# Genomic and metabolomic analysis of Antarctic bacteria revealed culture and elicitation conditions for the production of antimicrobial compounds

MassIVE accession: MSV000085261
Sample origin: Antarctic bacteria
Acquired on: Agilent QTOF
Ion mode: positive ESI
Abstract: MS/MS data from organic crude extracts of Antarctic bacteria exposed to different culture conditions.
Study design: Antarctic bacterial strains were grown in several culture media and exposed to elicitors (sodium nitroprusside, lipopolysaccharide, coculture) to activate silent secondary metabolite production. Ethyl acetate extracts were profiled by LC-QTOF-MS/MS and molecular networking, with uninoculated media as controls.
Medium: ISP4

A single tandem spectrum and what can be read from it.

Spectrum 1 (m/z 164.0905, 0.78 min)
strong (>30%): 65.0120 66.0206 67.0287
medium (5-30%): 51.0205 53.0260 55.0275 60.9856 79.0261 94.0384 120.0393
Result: The ion is C7H10N5+. Possibly formed in the source.
Peaks:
- 55.0275 C2H3N2+ (C5H7N3 lost)
- 65.0120 C3HN2+ (C4H9N3 lost)
- 67.0287 C3H3N2+ (C4H7N3 lost)
- 94.0384 C4H4N3+ (C3H6N2 lost)
